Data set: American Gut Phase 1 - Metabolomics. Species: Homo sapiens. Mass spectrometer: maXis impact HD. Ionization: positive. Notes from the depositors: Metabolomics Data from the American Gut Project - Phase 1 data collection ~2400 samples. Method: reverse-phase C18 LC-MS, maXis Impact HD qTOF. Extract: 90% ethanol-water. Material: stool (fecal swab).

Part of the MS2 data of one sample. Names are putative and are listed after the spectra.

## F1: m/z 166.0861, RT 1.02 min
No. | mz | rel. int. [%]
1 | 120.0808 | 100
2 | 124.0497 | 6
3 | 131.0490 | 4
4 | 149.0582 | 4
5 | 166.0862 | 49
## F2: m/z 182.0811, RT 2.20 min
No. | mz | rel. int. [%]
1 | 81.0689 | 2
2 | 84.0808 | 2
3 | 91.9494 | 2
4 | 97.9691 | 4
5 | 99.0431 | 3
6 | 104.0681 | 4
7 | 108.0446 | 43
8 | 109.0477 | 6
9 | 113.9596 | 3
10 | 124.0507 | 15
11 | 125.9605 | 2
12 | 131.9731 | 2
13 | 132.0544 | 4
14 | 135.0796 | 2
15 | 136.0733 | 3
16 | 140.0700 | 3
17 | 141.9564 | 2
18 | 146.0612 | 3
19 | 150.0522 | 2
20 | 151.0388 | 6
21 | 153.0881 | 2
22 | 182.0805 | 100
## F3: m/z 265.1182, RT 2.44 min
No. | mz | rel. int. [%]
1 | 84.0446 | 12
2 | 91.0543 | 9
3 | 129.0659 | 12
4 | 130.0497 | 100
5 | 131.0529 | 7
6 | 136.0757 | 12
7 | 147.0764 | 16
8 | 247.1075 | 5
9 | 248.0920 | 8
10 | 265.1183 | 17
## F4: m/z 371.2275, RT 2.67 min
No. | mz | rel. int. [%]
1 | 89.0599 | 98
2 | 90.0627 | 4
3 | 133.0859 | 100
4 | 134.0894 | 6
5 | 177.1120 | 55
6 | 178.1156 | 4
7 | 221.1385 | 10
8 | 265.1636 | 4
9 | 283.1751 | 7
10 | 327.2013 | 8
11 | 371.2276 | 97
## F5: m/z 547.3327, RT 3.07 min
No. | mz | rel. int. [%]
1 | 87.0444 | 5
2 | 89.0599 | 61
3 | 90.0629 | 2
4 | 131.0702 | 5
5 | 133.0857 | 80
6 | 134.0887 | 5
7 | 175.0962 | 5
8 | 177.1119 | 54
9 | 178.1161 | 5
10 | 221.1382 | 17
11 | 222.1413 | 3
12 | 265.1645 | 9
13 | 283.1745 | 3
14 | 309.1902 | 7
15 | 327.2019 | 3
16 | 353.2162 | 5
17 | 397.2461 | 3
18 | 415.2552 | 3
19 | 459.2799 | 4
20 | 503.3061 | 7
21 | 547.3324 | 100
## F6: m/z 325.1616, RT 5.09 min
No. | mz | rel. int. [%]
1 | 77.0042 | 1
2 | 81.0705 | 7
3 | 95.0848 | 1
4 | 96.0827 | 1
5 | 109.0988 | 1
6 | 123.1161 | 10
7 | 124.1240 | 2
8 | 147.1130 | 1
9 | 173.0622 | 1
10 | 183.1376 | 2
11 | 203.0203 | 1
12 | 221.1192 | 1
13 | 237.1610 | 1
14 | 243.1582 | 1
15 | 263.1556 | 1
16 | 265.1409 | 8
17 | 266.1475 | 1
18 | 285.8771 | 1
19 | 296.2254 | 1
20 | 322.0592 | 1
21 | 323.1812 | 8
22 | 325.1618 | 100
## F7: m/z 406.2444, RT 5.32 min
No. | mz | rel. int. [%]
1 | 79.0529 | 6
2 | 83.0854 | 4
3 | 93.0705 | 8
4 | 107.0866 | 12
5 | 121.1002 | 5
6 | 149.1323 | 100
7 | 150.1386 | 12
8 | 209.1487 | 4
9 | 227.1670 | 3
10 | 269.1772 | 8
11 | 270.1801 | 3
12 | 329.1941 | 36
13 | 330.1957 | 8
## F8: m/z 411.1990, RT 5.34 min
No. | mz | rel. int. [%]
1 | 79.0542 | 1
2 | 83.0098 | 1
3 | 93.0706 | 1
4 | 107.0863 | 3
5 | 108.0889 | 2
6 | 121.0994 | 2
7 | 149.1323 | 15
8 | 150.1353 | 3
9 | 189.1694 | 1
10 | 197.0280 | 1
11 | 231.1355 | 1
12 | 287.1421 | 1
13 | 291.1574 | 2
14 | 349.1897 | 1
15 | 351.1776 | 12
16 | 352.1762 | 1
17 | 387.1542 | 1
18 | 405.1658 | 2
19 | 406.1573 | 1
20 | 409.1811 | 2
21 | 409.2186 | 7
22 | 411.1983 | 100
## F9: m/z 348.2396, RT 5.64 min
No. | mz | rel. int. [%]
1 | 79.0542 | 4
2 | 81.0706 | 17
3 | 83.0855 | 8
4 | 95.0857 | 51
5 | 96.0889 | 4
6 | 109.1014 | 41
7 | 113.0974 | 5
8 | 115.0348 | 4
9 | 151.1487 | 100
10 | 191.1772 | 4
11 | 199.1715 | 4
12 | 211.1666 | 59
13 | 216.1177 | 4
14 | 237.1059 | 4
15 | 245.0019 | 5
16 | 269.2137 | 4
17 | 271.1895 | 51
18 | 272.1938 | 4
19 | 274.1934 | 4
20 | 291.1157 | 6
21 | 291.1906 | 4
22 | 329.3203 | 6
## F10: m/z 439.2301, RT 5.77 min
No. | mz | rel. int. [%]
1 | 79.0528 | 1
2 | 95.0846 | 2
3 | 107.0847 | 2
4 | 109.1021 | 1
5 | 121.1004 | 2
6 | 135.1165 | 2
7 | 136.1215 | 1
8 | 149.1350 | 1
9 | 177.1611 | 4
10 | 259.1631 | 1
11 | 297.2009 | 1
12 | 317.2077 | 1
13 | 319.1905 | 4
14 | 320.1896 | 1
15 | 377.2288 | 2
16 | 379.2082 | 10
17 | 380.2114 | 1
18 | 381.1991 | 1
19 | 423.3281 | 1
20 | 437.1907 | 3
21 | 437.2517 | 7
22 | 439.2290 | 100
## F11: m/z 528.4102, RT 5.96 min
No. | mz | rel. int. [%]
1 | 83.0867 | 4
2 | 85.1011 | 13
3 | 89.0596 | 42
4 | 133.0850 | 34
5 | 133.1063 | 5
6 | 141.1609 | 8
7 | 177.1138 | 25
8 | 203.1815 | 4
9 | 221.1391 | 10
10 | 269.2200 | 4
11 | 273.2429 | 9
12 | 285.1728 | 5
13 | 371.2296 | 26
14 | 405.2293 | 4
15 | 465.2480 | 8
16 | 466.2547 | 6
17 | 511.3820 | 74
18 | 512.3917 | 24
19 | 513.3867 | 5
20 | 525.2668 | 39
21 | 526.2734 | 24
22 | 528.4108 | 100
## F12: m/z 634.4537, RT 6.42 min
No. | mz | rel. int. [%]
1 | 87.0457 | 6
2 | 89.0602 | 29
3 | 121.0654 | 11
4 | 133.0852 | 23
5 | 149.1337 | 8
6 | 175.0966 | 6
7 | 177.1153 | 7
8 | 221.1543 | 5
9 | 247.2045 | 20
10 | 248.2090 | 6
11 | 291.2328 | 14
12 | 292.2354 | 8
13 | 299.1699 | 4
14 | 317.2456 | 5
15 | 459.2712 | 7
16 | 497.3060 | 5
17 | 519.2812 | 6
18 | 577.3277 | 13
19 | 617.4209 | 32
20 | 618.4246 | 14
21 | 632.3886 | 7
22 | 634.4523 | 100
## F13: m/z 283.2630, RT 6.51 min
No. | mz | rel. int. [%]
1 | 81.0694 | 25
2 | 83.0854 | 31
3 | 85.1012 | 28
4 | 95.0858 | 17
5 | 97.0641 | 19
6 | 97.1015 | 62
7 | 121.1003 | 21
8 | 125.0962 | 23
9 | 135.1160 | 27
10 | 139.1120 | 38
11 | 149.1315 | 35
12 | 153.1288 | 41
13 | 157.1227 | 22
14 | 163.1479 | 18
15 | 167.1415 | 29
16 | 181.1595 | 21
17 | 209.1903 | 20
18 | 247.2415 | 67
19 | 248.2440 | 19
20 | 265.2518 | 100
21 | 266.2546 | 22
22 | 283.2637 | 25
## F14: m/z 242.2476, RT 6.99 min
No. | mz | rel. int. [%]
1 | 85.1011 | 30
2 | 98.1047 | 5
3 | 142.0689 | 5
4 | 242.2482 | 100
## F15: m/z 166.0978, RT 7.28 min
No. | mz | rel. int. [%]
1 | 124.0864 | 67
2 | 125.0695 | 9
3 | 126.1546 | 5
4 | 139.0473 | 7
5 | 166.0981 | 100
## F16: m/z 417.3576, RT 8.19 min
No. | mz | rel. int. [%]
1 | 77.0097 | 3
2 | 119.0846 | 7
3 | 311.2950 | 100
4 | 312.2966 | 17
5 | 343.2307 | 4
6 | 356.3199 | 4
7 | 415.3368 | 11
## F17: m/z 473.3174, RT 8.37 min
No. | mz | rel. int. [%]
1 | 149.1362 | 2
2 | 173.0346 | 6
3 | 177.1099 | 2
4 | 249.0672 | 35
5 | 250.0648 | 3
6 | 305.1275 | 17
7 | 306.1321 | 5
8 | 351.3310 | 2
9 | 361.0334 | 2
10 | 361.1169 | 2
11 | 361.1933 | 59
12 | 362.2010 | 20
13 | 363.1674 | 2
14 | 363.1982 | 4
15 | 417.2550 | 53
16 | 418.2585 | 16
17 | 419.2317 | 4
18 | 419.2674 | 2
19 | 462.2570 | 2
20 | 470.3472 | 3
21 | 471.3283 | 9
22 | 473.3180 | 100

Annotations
F1 (166.0861): [M+H]+, C9H11NO2, NC(Cc1ccccc1)C(=O)O, Phenylalanine [level 2].
Peaks:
166.0862 precursor
131.0490 C9H7O+ (loss of H2O + NH3)
120.0808 C8H10N+ (loss of CH2O2)
F2 (182.0811): C9H12NO3+; most likely C9H11NO3 as [M+H]+. No structure assigned.
Peaks:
182.0805 precursor
151.0388 C8H7O3+ (loss of CH5N)
140.0700 C7H10NO2+ (loss of C2H2O)
124.0507 C7H8O2+•
108.0446 C6H6NO+ (loss of C3H6O2)
99.0431 C5H7O2+ (loss of C4H5NO)
84.0808 C5H10N+ (loss of C4H2O3)
81.0689 C6H9+
F3 (265.1182): [M+H]+, C13H16N2O4, C(=O)(O)C(CCC(N)=O)NC(=O)Cc1ccccc1, Phenylacetylglutamine [level 2].
Peaks:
265.1183 precursor
248.0920 C13H14NO4+ (loss of NH3)
247.1075 C13H15N2O3+ (loss of H2O)
147.0764 C5H11N2O3+
136.0757 C8H10NO+
130.0497 C5H8NO3+
129.0659 C5H9N2O2+
91.0543 C7H7+ benzyl/tropylium
84.0446 C4H6NO+
F4 (371.2275): The ion is C16H35O9+.
Peaks:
371.2276 precursor
327.2013 C14H31O8+ (loss of C2H4O)
283.1751 C12H27O7+ (loss of C4H8O2)
221.1385 C10H21O5+
177.1120 C8H17O4+
133.0859 C6H13O3+
89.0599 C4H9O2+
F5 (547.3327): The ion is C24H51O13+.
Peaks:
547.3324 precursor
503.3061 C22H47O12+ (loss of C2H4O)
459.2799 C20H43O11+ (loss of C4H8O2)
353.2162 C16H33O8+
327.2019 C14H31O8+
309.1902 C14H29O7+
265.1645 C12H25O6+
221.1382 C10H21O5+
177.1119 C8H17O4+
175.0962 C8H15O4+
133.0857 C6H13O3+
131.0702 C6H11O3+
89.0599 C4H9O2+
87.0444 C4H7O2+
F6 (325.1616): C15H26NaO6+; most likely C15H26O6 as [M+Na]+. No structure assigned.
Ranked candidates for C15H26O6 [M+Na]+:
2,2-bis(acetyloxymethyl)heptyl acetate, CCCCCC(COC(C)=O)(COC(C)=O)COC(C)=O 0.08
(3,6-diacetyloxy-2,4-dimethylheptyl) acetate, CC(=O)OCC(C)C(OC(C)=O)C(C)CC(C)OC(C)=O 0.08
not listed 0.84
Peaks:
325.1618 precursor
265.1409 C13H22NaO4+ (loss of C2H4O2)
243.1582 C13H23O4+ (loss of C2H3NaO2)
183.1376 C11H19O2+
123.1161 C9H15+
95.0848 C7H11+
81.0705 C6H9+
F7 (406.2444): C19H36NO8+; most likely C19H32O8 as [M+NH4]+. No structure assigned.
Peaks:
329.1941 C17H29O6+ (loss of C2H7NO2)
149.1323 C11H17+
121.1002 C9H13+
93.0705 C7H9+
F8 (411.1990): C19H32NaO8+; most likely C19H32O8 as [M+Na]+. No structure assigned. Class: Carboxylic acids and derivatives.
Peaks:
411.1983 precursor
351.1776 C17H28NaO6+ (loss of C2H4O2)
231.1355 C13H20NaO2+
197.0280 C5H9O8+
149.1323 C11H17+
93.0706 C7H9+
83.0098 C2H4NaO2+
79.0542 C6H7+
F9 (348.2396): C17H34NO6+; most likely C17H30O6 as [M+NH4]+. No structure assigned.
Ranked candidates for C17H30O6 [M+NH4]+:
(3,7-diacetyloxy-2,8-dimethylnonan-5-yl) acetate, CC(=O)OC(CC(OC(C)=O)C(C)C)CC(OC(C)=O)C(C)C 0.13
CCCCCCCCC(OC(C)=O)C(COC(C)=O)OC(C)=O (in silico) 0.11
not listed 0.76
Peaks:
271.1895 C15H27O4+ (loss of C2H7NO2)
151.1487 C11H19+
109.1014 C8H13+
95.0857 C7H11+
83.0855 C6H11+
81.0706 C6H9+
F10 (439.2301): C21H36NaO8+; most likely C21H36O8 as [M+Na]+. No structure assigned. Class: Carboxylic acids and derivatives.
Peaks:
439.2290 precursor
379.2082 C19H32NaO6+ (loss of C2H4O2)
377.2288 C20H34NaO5+ (loss of CH2O3)
319.1905 C19H27O4+
317.2077 C18H30NaO3+
135.1165 C10H15+
121.1004 C9H13+
107.0847 C8H11+
95.0846 C7H11+
F11 (528.4102): The ion is C26H58NO9+. Class: Organooxygen compounds.
Peaks:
528.4108 precursor
511.3820 C26H55O9+ (loss of NH3)
273.2429 C16H33O3+
221.1391 C10H21O5+
177.1138 C11H15NO+•
133.0850 C6H13O3+
89.0596 C4H9O2+
85.1011 C6H13+
F12 (634.4537): The ion is C33H64NO10+.
Peaks:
634.4523 precursor
617.4209 C33H61O10+ (loss of NH3)
317.2456 C21H33O2+
299.1699 C12H27O8+
291.2328 C19H31O2+
247.2045 C17H27O+
221.1543 C14H21O2+
177.1153 C11H15NO+•
175.0966 C8H15O4+
133.0852 C6H13O3+
121.0654 C8H9O+
89.0602 C4H9O2+
F13 (283.2630): The ion is C18H35O2+.
Peaks:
283.2637 precursor
265.2518 C18H33O+ (loss of H2O)
247.2415 C18H31+ (loss of 2 H2O)
209.1903 C14H25O+ (loss of C4H10O)
157.1227 C9H17O2+
149.1315 C11H17+
139.1120 C9H15O+
135.1160 C10H15+
125.0962 C8H13O+
121.1003 C9H13+
97.1015 C7H13+
97.0641 C6H9O+
95.0858 C7H11+
85.1012 C6H13+
83.0854 C6H11+
81.0694 C6H9+
F14 (242.2476): The ion is C15H32NO+.
Peaks:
242.2482 precursor
85.1011 C6H13+
F15 (166.0978): C8H12N3O+; most likely C8H11N3O as [M+H]+. No structure assigned.
Ranked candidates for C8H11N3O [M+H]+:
CC(=O)Nc1cc(C)cc(N)n1 (in silico) 0.10
CC(=O)Nc1ccc(C)c(N)n1 (in silico) 0.03
CC(=O)Nc1nc(N)ccc1C (in silico) 0.03
not listed 0.84
Peaks:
166.0981 precursor
124.0864 C6H10N3+ (loss of C2H2O)
F16 (417.3576): C24H49O5+; most likely C24H48O5 as [M+H]+. No structure assigned.
Ranked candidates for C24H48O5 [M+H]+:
2-[2-(2-hydroxyethoxy)ethoxy]ethyl octadecanoate, CCCCCCCCCCCCCCCCCC(=O)OCCOCCOCCO 0.49
2-[2-(2-hydroxyethoxy)ethoxy]ethyl 16-methylheptadecanoate, CC(C)CCCCCCCCCCCCCCC(=O)OCCOCCOCCO 0.04
not listed 0.47
Peaks:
311.2950 C20H39O2+
119.0846 C9H11+
F17 (473.3174): C29H46O3P+; most likely C29H45O3P as [M+H]+. No structure assigned.
Ranked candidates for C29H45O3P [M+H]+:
CC(C)(C)c1ccc(OP(C)(=O)Oc2ccc(C(C)(C)C)cc2C(C)(C)C)c(C(C)(C)C)c1 0.25
bis(2,4-ditert-butylphenyl) methyl phosphite, COP(Oc1ccc(C(C)(C)C)cc1C(C)(C)C)Oc1ccc(C(C)(C)C)cc1C(C)(C)C 0.14
Cc1cc(C(C)(C)C)c(OP(O)Oc2ccc(C(C)(C)C)cc2C(C)(C)C)c(C(C)(C)C)c1 0.11
not listed 0.50
Peaks:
473.3180 precursor
417.2550 C25H38O3P+ (loss of C4H8)
362.2010 C21H31O3P+•
361.1933 C21H30O3P+
249.0672 C13H14O3P+
